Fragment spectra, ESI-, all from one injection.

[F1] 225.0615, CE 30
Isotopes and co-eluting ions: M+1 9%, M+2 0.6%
72.044 : 88 (C3H6NO-)
85.039 : 20
97.039 : 15
98.034 : 25
126.029 : 13
127.050 : 367 (C5H7N2O2- loss of C3H2N2O2)
140.045 : 175 (C5H6N3O2- loss of C3H3NO2)
154.061 : 342 (C6H8N3O2- loss of C2HNO2)
155.055 : 11
178.833 : 34
183.050 : 29
197.066 : 999 (C7H9N4O3- loss of CO)
225.062 : 137 (precursor)
What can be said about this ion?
The ion is C8H9N4O4-. (p = 1.00). Retention time: 2.3 min.

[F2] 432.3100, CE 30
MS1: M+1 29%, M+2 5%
74.023 : 406 (C2H4NO2-)
108.074 : 12
108.084 : 6
388.320 : 30 (C25H42NO2- loss of CO2)
432.310 : 999 (precursor)
What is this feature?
The ion is C26H42NO4-. Class: Steroids and steroid derivatives. May be an in-source fragment. (p = 0.93). Retention time: 2.5 min.

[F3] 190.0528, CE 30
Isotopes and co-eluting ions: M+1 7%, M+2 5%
84.044 : 149 (C4H6NO-)
98.060 : 207 (C5H8NO- loss of C2H4O2S)
112.039 : 61 (C5H6NO2- loss of C2H6OS)
142.049 : 802 (C6H8NO3- loss of CH4S)
143.864 : 35
148.042 : 999 (C5H10NO2S- loss of C2H2O)
161.874 : 30
190.053 : 467 (precursor)
Identity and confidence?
N-acetyl-dl-methionine, C7H13NO3S, [M-H]-, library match (level 2). SMILES CSCCC(NC(C)=O)C(=O)O. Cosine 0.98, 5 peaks. Retention time: 3.2 min.

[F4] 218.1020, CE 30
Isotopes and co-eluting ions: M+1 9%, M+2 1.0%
71.012 : 115 (C3H3O2-)
71.049 : 63 (C4H7O- (piece *C(C)(C)CO))
88.039 : 999 (C3H6NO2-)
99.043 : 11 (C5H7O2-)
116.070 : 10 (C5H10NO2-)
146.081 : 541 (C6H12NO3- (piece *NC(=O)C(O)C(C)(C)CO))
218.102 : 300 (precursor)
What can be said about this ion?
Neutral formula C9H17NO5 ([M-H]-); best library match pantothenic acid, SMILES CC(C)(CO)C(O)C(=O)NCCC(=O)O. No standard was run, so an isomer is possible. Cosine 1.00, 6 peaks. Retention time: 3.6 min.

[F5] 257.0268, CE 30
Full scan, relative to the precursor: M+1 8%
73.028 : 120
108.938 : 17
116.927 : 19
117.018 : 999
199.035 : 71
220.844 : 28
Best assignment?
Not annotated. Retention time: 4.1 min.

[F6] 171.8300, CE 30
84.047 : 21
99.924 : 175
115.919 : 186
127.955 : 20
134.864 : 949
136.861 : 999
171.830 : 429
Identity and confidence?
Unassigned. Retention time: 4.4 min.

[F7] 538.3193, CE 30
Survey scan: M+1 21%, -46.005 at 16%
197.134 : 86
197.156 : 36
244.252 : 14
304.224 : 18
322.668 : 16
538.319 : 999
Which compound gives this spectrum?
No annotation. Retention time: 4.9 min.

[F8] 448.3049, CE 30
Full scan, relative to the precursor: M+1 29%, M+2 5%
74.023 : 301 (C2H4NO2-)
112.073 : 12
112.083 : 6
386.303 : 6
402.298 : 11
404.315 : 22 (C25H42NO3- loss of CO2)
448.305 : 999 (precursor)
What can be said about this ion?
The ion is C26H42NO5-. Class: Steroids and steroid derivatives. May be an in-source fragment. (p = 1.00). Retention time: 4.9 min.

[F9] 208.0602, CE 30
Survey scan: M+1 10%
134.059 : 84 (C8H8NO- loss of C2H2O3)
149.047 : 14
164.070 : 999 (C9H10NO2- loss of CO2)
164.104 : 10
208.060 : 304 (precursor)
What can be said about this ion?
C10H10NO4-; most likely C10H11NO4 as [M-H]-. No structure assigned. (p = 0.99). Retention time: 5.1 min.

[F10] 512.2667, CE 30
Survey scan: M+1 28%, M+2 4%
56.918 : 28
74.023 : 254 (C2H4NO2- glycinate)
96.958 : 166 (HO4S- hydrogen sulfate)
108.075 : 12
388.320 : 18
432.310 : 999 (C26H42NO4- loss of SO3)
512.267 : 806 (precursor)
What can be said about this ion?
Best structure, with high confidence: Sulfoglycolithocholic acid, CC(CCC(=O)NCC(=O)O)C1CCC2C3CCC4CC(OS(=O)(=O)O)CCC4(C)C3CCC12C (C26H43NO7S, [M-H]-). Class: Steroids and steroid derivatives. (p = 0.97). Retention time: 5.3 min.
Chance of each structure for C26H43NO7S [M-H]-: Sulfoglycolithocholic acid, CC(CCC(=O)NCC(=O)O)C1CCC2C3CCC4CC(OS(=O)(=O)O)CCC4(C)C3CCC12C: 0.97 | not listed: 0.03

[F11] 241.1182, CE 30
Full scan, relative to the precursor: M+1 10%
73.002 : 34
82.028 : 54 (C4H4NO-)
130.086 : 66 (C6H12NO2-)
141.102 : 82 (C7H13N2O-)
197.128 : 999 (C10H17N2O2- loss of CO2)
241.118 : 988 (precursor)
Which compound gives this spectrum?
C11H17N2O4-; most likely C11H18N2O4 as [M-H]-. No structure assigned. Class: Carboxylic acids and derivatives. (p = 0.99). Retention time: 5.3 min.
Chance of each structure for C11H18N2O4 [M-H]-: Pyroglutamylleucine, CC(C)CC(NC(=O)C1CCC(=O)N1)C(=O)O: 0.41 | PyroglutamylIsoleucine, CCC(C)C(NC(=O)C1CCC(=O)N1)C(=O)O: 0.28 | 2-[(5-oxopyrrolidine-2-carbonyl)amino]hexanoic acid, CCCCC(NC(=O)C1CCC(=O)N1)C(=O)O: 0.05 | not listed: 0.26

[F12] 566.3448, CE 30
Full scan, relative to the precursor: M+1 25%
78.958 : 28
168.042 : 22
224.068 : 97
242.079 : 23
281.247 : 999 (C18H33O2-)
498.288 : 64
506.323 : 289 (C25H49NO7P- loss of C2H4O2)
Which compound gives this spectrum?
lysophosphatidylcholine; LPC 18:1; C26H52NO7P; [M+HCOO]-. Retention time: 5.6 min.

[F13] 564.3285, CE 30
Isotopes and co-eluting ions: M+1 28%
78.957 : 42 (O3P-)
152.994 : 18
168.042 : 20
224.068 : 101
242.079 : 25
279.232 : 999 (C18H31O2-)
504.308 : 330 (C25H47NO7P- loss of C2H4O2)
What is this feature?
[M+HCOO]- of LPC 18:2, C26H50NO7P (rule-based lipid annotation). Double-bond position and branching are not determined. Retention time: 5.6 min.

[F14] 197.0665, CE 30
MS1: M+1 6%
61.923 : 17
72.044 : 346 (C3H6NO-)
85.039 : 73 (C3H5N2O-)
97.039 : 31 (C4H5N2O-)
98.034 : 198 (C3H4N3O- loss of C4H5NO2)
98.861 : 15
127.050 : 999 (C5H7N2O2- loss of C2H2N2O)
140.045 : 526 (C5H6N3O2- (piece *c1c(N)[nH]c(=O)n(C)c1=O))
154.061 : 358 (C6H8N3O2- loss of HNCO)
155.056 : 16 (C5H7N4O2- loss of C2H2O)
160.841 : 22
162.838 : 81
175.109 : 14
197.066 : 470 (precursor)
What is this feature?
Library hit: 5-Acetylamino-6-amino-3-methyluracil; C7H10N4O3; [M-H]-; Cn1c(=O)[nH]c(N)c(NC(C)=O)c1=O. Class: Organonitrogen compounds. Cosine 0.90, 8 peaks. Retention time: 5.7 min.

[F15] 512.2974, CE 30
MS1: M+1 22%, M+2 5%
78.957 : 25
130.086 : 29
152.994 : 11
224.068 : 74
227.174 : 14
227.200 : 999 (C14H27O2-)
228.171 : 42
242.079 : 12
452.276 : 379 (C21H43NO7P- loss of C2H4O2)
Identity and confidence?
Lipid: LPC 14:0 (C22H46NO7P, [M+HCOO]-). Retention time: 5.7 min.

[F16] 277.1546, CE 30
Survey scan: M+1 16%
91.054 : 90 (C7H7-)
130.086 : 419 (C6H12NO2-)
141.102 : 251 (C7H13N2O-)
167.081 : 10
216.138 : 48 (C14H18NO- loss of CH3NO2)
277.155 : 999 (precursor)
Which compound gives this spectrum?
The ion is C15H21N2O3-. Class: Carboxylic acids and derivatives. (p = 1.00). Retention time: 5.8 min.

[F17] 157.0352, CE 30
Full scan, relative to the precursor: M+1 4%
59.888 : 48
67.913 : 43
71.024 : 104 (C2H3N2O- loss of C2H2N2O2)
74.958 : 43
78.912 : 41
89.023 : 249
97.003 : 999 (C3HN2O2- loss of CH4N2O)
114.029 : 962 (C3H4N3O2- loss of HNCO)
157.036 : 84 (precursor)
Which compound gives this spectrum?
Best structure, with high confidence: Allantoin, NC(=O)NC1N=C(O)N=C1O (C4H6N4O3, [M-H]-). Class: Azoles. (p = 0.94). Retention time: 5.8 min.
Chance of each structure for C4H6N4O3 [M-H]-: Allantoin, NC(=O)NC1N=C(O)N=C1O: 0.94 | not listed: 0.06

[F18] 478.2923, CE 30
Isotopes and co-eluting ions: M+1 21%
74.023 : 39
78.958 : 39
104.034 : 15
140.010 : 26
196.037 : 115
214.048 : 18
281.248 : 999 (C18H33O2-)
448.308 : 36
What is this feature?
Level 3: LPE 18:1 | C23H46NO7P | [M-H]-. Retention time: 5.8 min.

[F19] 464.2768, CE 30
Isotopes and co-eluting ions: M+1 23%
74.023 : 26
78.957 : 40
140.010 : 33
196.037 : 102
214.047 : 20
267.232 : 999 (C17H31O2-)
464.278 : 143 (precursor)
What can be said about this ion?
Fragments are those of a lysophosphatidylethanolamine. Mass fits LPE 17:1, C22H44NO7P, as [M-H]-. Double-bond position and branching are not determined. Retention time: 5.9 min.

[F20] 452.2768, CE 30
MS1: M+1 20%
78.957 : 35
140.010 : 33
196.037 : 109 (C5H11NO5P-)
214.047 : 18
255.232 : 999 (C16H31O2-)
452.276 : 159 (precursor)
Best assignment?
Lipid: LPE 16:0 (C21H44NO7P, [M-H]-). Retention time: 5.9 min.

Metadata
Source: Homo sapiens
Mass spectrometer: Thermo Q Exactive Plus Orbitrap
Preparation in this study: 20 uL jejunum supernatant, biphasic liquid-liquid extraction; HILIC and CSH LC-MS/MS in positive and negative modes on Q Exactive Plus; MS-DIAL processing.
This injection: method: HILIC, negative mode; time: time point 3; material: jejunum lumen supernatant; factor: Time point 3
Data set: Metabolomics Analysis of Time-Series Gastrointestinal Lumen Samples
